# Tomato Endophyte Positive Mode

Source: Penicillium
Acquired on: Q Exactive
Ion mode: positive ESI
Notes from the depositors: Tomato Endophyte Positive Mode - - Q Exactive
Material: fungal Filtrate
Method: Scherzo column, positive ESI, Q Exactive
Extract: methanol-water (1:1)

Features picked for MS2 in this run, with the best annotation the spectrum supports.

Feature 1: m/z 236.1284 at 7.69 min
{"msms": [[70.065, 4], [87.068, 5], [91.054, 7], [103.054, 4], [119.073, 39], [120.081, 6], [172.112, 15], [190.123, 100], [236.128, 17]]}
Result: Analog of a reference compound (CC(O)CNC(Cc1ccccc1)C(=O)O); mass difference +12.0000, +C. 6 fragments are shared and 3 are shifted. Ion C13H18NO3+, neutral C13H17NO3. Treat the relationship as a lead only.
Fragment ions: m/z 236.128 C13H18NO3+ (precursor) | m/z 190.123 C12H16NO+ (CH2O2 lost) | m/z 172.112 C12H14N+ (CH2O2 + H2O lost) | m/z 120.081 C8H10N+ | m/z 103.054 C8H7+ | m/z 91.054 C7H7+

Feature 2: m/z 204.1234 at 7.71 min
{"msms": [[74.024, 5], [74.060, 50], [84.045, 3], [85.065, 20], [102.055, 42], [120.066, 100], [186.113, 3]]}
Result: The ion is C9H18NO4+. Likely class: Carboxylic acids and derivatives. (p = 1.00).
Fragment ions: m/z 120.066 C4H10NO3+ (C5H8O lost) | m/z 102.055 C4H8NO2+ | m/z 85.065 C5H9O+ | m/z 74.060 C3H8NO+ | m/z 74.024 C2H4NO2+

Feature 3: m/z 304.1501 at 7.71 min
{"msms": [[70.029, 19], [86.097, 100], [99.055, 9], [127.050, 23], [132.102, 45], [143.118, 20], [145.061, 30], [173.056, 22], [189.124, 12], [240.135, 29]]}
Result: C12H22N3O6+; most likely C12H21N3O6 as [M+H]+. No structure assigned. Likely class: Polypeptides. (p = 0.99).
Fragment ions: m/z 240.135 C11H18N3O3+ (CH2O2 + H2O lost) | m/z 189.124 C8H17N2O3+ | m/z 173.056 C6H9N2O4+ | m/z 145.061 C5H9N2O3+ | m/z 143.118 C7H15N2O+ | m/z 132.102 C6H14NO2+ | m/z 127.050 C5H7N2O2+ | m/z 99.055 C4H7N2O+ | m/z 86.097 C5H12N+ | m/z 70.029 C3H4NO+
Structure candidates for C12H21N3O6 [M+H]+, most likely first: Asp-Gly-Leu, CC(C)CC(NC(=O)CNC(=O)C(N)CC(=O)O)C(=O)O: 0.16 | Asp-Gly-Ile, CCC(C)C(NC(=O)CNC(=O)C(N)CC(=O)O)C(=O)O: 0.09 | other: 0.75

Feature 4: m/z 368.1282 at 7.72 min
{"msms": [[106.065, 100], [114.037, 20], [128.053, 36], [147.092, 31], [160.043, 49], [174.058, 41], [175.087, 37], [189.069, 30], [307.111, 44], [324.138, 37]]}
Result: C16H22N3O5S+; most likely C16H21N3O5S as [M+H]+. No structure assigned. Likely class: Carboxylic acids and derivatives. (p = 0.94).
Fragment ions: m/z 324.138 C15H22N3O3S+ (CO2 lost) | m/z 307.111 C15H19N2O3S+ (CH3NO2 lost) | m/z 175.087 C10H11N2O+ | m/z 174.058 C7H12NO2S+ | m/z 160.043 C6H10NO2S+ | m/z 147.092 C9H11N2+ | m/z 128.053 C6H10NS+ | m/z 114.037 C5H8NS+ | m/z 106.065 C7H8N+
Structure candidates for C16H21N3O5S [M+H]+, most likely first: CC1(C)SC(C(NC(=O)C(N)c2ccccc2)C(=O)O)NC1C(=O)O: 0.48 | other: 0.52

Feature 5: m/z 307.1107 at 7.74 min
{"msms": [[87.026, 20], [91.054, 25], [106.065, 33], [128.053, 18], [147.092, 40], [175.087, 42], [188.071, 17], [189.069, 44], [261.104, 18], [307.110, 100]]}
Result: Ion formula probably C15H19N2O3S+. (p = 0.76) May be an in-source fragment of 4.
Fragment ions: m/z 307.110 C15H19N2O3S+ (precursor) | m/z 189.069 C7H13N2O2S+ | m/z 188.071 C11H10NO2+ | m/z 175.087 C10H11N2O+ | m/z 147.092 C9H11N2+ | m/z 128.053 C6H10NS+ | m/z 106.065 C7H8N+ | m/z 91.054 C7H7+ | m/z 87.026 C4H7S+

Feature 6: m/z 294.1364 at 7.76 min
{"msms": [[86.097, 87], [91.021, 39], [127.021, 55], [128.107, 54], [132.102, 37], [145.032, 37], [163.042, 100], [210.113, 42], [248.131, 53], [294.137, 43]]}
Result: C12H24NO5S+; most likely C12H23NO5S as [M+H]+. No structure assigned. Likely class: Carboxylic acids and derivatives. (p = 0.85).
Fragment ions: m/z 294.137 C12H24NO5S+ (precursor) | m/z 248.131 C11H22NO3S+ (CH2O2 lost) | m/z 210.113 C11H16NO3+ (CH8O2S lost) | m/z 163.042 C6H11O3S+ | m/z 145.032 C6H9O2S+ | m/z 132.102 C6H14NO2+ | m/z 128.107 C7H14NO+ | m/z 127.021 C6H7OS+ | m/z 91.021 C3H7OS+ | m/z 86.097 C5H12N+

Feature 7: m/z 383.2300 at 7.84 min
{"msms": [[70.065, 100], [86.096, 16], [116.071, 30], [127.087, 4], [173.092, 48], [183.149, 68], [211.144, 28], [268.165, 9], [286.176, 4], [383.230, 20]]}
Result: C18H31N4O5+; most likely C18H30N4O5 as [M+H]+. No structure assigned. Likely class: Polypeptides. (p = 0.97).
Fragment ions: m/z 383.230 C18H31N4O5+ (precursor) | m/z 268.165 C13H22N3O3+ | m/z 211.144 C11H19N2O2+ | m/z 183.149 C10H19N2O+ | m/z 173.092 C7H13N2O3+ | m/z 116.071 C5H10NO2+ | m/z 86.096 C5H12N+ | m/z 70.065 C4H8N+
Structure candidates for C18H30N4O5 [M+H]+, most likely first: CCC(C)C(NC(=O)C1CCCN1)C(=O)NCC(=O)N1CCCC1C(=O)O (in silico): 0.07 | CC(C)CC(NC(=O)C1CCCN1)C(=O)NCC(=O)N1CCCC1C(=O)O (in silico): 0.06 | other: 0.87

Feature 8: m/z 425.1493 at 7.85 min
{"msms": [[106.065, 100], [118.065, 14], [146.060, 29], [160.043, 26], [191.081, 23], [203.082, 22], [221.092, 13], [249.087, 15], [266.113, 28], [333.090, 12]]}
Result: C18H25N4O6S+; most likely C18H24N4O6S as [M+H]+. No structure assigned. (p = 0.96).
Fragment ions: m/z 333.090 C16H17N2O4S+ (C2H8N2O2 lost) | m/z 266.113 C12H16N3O4+ | m/z 249.087 C12H13N2O4+ | m/z 221.092 C11H13N2O3+ | m/z 203.082 C11H11N2O2+ | m/z 191.081 C10H11N2O2+ | m/z 160.043 C6H10NO2S+ | m/z 146.060 C9H8NO+ | m/z 118.065 C8H8N+ | m/z 106.065 C7H8N+
Structure candidates for C18H24N4O6S [M+H]+, most likely first: CC1(C)SC(C(NC(=O)C(N)c2ccccc2)C(=O)NCC(=O)O)NC1C(=O)O (in silico): 0.22 | other: 0.78

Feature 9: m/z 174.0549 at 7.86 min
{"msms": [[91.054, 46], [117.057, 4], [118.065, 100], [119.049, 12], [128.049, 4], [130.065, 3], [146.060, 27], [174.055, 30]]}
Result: The ion is C10H8NO2+. (p = 1.00).
Fragment ions: m/z 174.055 C10H8NO2+ (precursor) | m/z 146.060 C9H8NO+ (CO lost) | m/z 119.049 C8H7O+ (C2HNO lost) | m/z 118.065 C8H8N+ (C2O2 lost) | m/z 91.054 C7H7+ (C3HNO2 lost)

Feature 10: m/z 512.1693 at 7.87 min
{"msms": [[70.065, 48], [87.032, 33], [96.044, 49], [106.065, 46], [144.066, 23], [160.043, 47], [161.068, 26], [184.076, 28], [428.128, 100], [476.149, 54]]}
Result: C22H30N3O9S+; most likely C22H29N3O9S as [M+H]+. No structure assigned. Likely class: Peptidomimetics. (p = 0.96).
Fragment ions: m/z 476.149 C22H26N3O7S+ (2 H2O lost) | m/z 428.128 C21H22N3O5S+ (CH8O4 lost) | m/z 160.043 C6H10NO2S+ | m/z 144.066 C6H10NO3+ | m/z 106.065 C7H8N+ | m/z 96.044 C5H6NO+ | m/z 70.065 C4H8N+
Structure candidates for C22H29N3O9S [M+H]+, most likely first: CC1(C)SC2C(NC(=O)C(NCC(=O)C(O)C(O)C(O)CO)c3ccccc3)C(=O)N2C1C(=O)O (in silico): 0.11 | CC1(C)SC2C(NC(=O)C(NC(C=O)C(O)C(O)C(O)CO)c3ccccc3)C(=O)N2C1C(=O)O (in silico): 0.06 | other: 0.83

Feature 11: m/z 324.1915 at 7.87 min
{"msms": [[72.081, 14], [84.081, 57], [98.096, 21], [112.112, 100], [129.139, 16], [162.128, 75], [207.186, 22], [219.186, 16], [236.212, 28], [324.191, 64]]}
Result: Ion formula probably C16H26N3O4+. (p = 0.80).
Fragment ions: m/z 324.191 C16H26N3O4+ (precursor) | m/z 236.212 C14H26N3+ (C2O4 lost) | m/z 219.186 C14H23N2+ | m/z 207.186 C13H23N2+ | m/z 162.128 C11H16N+ | m/z 129.139 C7H17N2+ | m/z 112.112 C7H14N+ | m/z 98.096 C6H12N+ | m/z 84.081 C5H10N+ | m/z 72.081 C4H10N+

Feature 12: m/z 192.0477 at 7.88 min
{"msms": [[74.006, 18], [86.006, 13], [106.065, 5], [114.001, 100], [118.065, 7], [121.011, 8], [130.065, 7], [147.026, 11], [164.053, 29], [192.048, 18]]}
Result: The ion is C10H10NOS+. (p = 0.97).
Fragment ions: m/z 192.048 C10H10NOS+ (precursor) | m/z 164.053 C9H10NS+ (CO lost) | m/z 147.026 C9H7S+ (CH3NO lost) | m/z 130.065 C9H8N+ (CH2OS lost) | m/z 121.011 C7H5S+ (C3H5NO lost) | m/z 118.065 C8H8N+ (C2H2OS lost) | m/z 114.001 C4H4NOS+ (C6H6 lost) | m/z 106.065 C7H8N+ (C3H2OS lost) | m/z 86.006 C3H4NS+ | m/z 74.006 C2H4NS+

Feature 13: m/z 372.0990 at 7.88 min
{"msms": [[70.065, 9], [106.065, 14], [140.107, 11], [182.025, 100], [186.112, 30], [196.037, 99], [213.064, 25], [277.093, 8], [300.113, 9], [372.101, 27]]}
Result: [M+Na]+ of Ampicillin (C16H19N3O4S); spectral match. OC(=O)C1N2C(=O)C(NC(=O)C(N)c3ccccc3)C2SC1(C)C. Belongs to Organoheterocyclic compounds / Lactams.
Fragment ions: m/z 372.101 C16H19N3NaO4S+ (precursor) | m/z 300.113 C14H19N3NaOS+ (C2O3 lost) | m/z 213.064 C10H10N2NaO2+ | m/z 196.037 C10H7NNaO2+ | m/z 106.065 C7H8N+ (piece *C(N)c1ccccc1)

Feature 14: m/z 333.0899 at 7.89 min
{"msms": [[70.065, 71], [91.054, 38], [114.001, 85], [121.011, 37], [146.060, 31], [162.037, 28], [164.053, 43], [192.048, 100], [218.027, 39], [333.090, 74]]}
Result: Ion formula probably C16H17N2O4S+. (p = 0.89).
Fragment ions: m/z 333.090 C16H17N2O4S+ (precursor) | m/z 218.027 C11H8NO2S+ | m/z 192.048 C10H10NOS+ | m/z 164.053 C9H10NS+ | m/z 162.037 C9H8NS+ | m/z 146.060 C9H8NO+ | m/z 121.011 C7H5S+ | m/z 114.001 C4H4NOS+ | m/z 91.054 C7H7+ | m/z 70.065 C4H8N+

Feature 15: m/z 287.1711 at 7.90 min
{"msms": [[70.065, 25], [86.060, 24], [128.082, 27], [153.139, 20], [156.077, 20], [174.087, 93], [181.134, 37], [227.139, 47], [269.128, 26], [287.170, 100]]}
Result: C12H23N4O4+; most likely C12H22N4O4 as [M+H]+. No structure assigned. Likely class: Carboxylic acids and derivatives. (p = 0.95).
Fragment ions: m/z 287.170 C12H23N4O4+ (precursor) | m/z 227.139 C11H19N2O3+ (CH4N2O lost) | m/z 181.134 C10H17N2O+ | m/z 174.087 C6H12N3O3+ | m/z 156.077 C6H10N3O2+ | m/z 153.139 C9H17N2+ | m/z 128.082 C5H10N3O+ | m/z 86.060 C4H8NO+ | m/z 70.065 C4H8N+

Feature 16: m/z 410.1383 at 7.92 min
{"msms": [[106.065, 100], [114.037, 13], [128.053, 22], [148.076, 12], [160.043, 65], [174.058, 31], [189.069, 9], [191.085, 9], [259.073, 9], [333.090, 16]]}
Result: C18H24N3O6S+; most likely C18H23N3O6S as [M+H]+. No structure assigned. Likely class: Carboxylic acids and derivatives. (p = 0.98).
Fragment ions: m/z 333.090 C16H17N2O4S+ (C2H7NO2 lost) | m/z 174.058 C7H12NO2S+ | m/z 160.043 C6H10NO2S+ | m/z 148.076 C9H10NO+ | m/z 128.053 C6H10NS+ | m/z 114.037 C5H8NS+ | m/z 106.065 C7H8N+
Structure candidates for C18H23N3O6S [M+H]+, most likely first: CC(=O)N1C(C(NC(=O)C(N)c2ccccc2)C(=O)O)SC(C)(C)C1C(=O)O (in silico): 0.07 | CC(=O)NC(C(=O)NC(C(=O)O)C1NC(C(=O)O)C(C)(C)S1)c1ccccc1 (in silico): 0.04 | other: 0.89

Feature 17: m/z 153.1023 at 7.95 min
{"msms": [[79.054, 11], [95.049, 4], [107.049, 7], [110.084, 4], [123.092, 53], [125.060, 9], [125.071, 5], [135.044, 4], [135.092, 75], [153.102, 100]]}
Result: The ion is C8H13N2O+. (p = 0.98).
Fragment ions: m/z 153.102 C8H13N2O+ (precursor) | m/z 135.092 C8H11N2+ (H2O lost) | m/z 125.071 C6H9N2O+ (C2H4 lost) | m/z 123.092 C7H11N2+ (CH2O lost) | m/z 107.049 C7H7O+ (CH6N2 lost) | m/z 95.049 C6H7O+ (C2H6N2 lost) | m/z 79.054 C6H7+ (C2H6N2O lost)
Structure candidates for C8H12N2O [M+H]+, most likely first: 2-(3,6-dimethylpyrazin-2-yl)ethanol, Cc1cnc(C)c(CCO)n1: 0.12 | Cc1cnc(CCO)c(C)n1 (in silico): 0.04 | other: 0.84

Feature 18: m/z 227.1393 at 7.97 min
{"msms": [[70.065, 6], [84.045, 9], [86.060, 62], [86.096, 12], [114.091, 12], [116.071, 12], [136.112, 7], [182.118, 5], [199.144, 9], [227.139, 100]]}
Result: Level 3: C11H18N2O3 | [M+H]+ | cyclo(L-Leu-L-4-Hyp) or isomer | CC(C)CC1NC(=O)C2CC(O)CN2C1=O.
Fragment ions: m/z 227.139 C11H19N2O3+ (precursor) | m/z 199.144 C10H19N2O2+ (CO lost) | m/z 182.118 C10H16NO2+ (CH3NO lost) | m/z 136.112 C9H14N+ (C2H5NO3 lost) | m/z 114.091 C6H12NO+ | m/z 86.096 C5H12N+ | m/z 86.060 C4H8NO+ | m/z 70.065 C4H8N+

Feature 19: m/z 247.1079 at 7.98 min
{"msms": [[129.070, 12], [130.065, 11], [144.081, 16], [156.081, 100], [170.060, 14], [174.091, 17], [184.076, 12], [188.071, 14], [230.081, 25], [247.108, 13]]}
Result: C13H15N2O3+; most likely C13H14N2O3 as [M+H]+. No structure assigned. (p = 0.95).
Fragment ions: m/z 247.108 C13H15N2O3+ (precursor) | m/z 230.081 C13H12NO3+ (NH3 lost) | m/z 188.071 C11H10NO2+ (C2H5NO lost) | m/z 184.076 C12H10NO+ (CH5NO2 lost) | m/z 174.091 C11H12NO+ (C2H3NO2 lost) | m/z 170.060 C11H8NO+ (C2H7NO2 lost) | m/z 156.081 C11H10N+ (C2H5NO3 lost) | m/z 144.081 C10H10N+ | m/z 130.065 C9H8N+ | m/z 129.070 C10H9+
Structure candidates for C13H14N2O3 [M+H]+, most likely first: O=C(O)C1Cc2c([nH]c3ccccc23)C(CO)N1: 0.43 | 2-amino-5-(1H-indol-3-yl)-4-oxopentanoic acid, NC(CC(=O)Cc1c[nH]c2ccccc12)C(=O)O: 0.04 | other: 0.53

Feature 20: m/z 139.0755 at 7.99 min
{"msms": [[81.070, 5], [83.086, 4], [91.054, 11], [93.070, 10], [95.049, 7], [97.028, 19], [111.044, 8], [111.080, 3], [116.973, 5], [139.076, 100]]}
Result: C8H11O2+; most likely C8H10O2 as [M+H]+. No structure assigned. (p = 0.97).
Fragment ions: m/z 139.076 C8H11O2+ (precursor) | m/z 111.080 C7H11O+ (CO lost) | m/z 111.044 C6H7O2+ (C2H4 lost) | m/z 97.028 C5H5O2+ (C3H6 lost) | m/z 95.049 C6H7O+ (C2H4O lost) | m/z 93.070 C7H9+ (CH2O2 lost) | m/z 91.054 C7H7+ (CH4O2 lost) | m/z 83.086 C6H11+ (C2O2 lost) | m/z 81.070 C6H9+ (C2H2O2 lost)
Structure candidates for C8H10O2 [M+H]+, most likely first: 4-propylpyran-2-one, CCCc1ccoc(=O)c1: 0.15 | 5-propylfuran-2-carbaldehyde, CCCc1ccc(C=O)o1: 0.14 | 6-propyl-2h-pyran-2-one, CCCc1cccc(=O)o1: 0.06 | 4-propylfuran-2-carbaldehyde, CCCc1coc(C=O)c1: 0.05 | 5-propylfuran-3-carbaldehyde, CCCc1cc(C=O)co1: 0.03 | other: 0.57
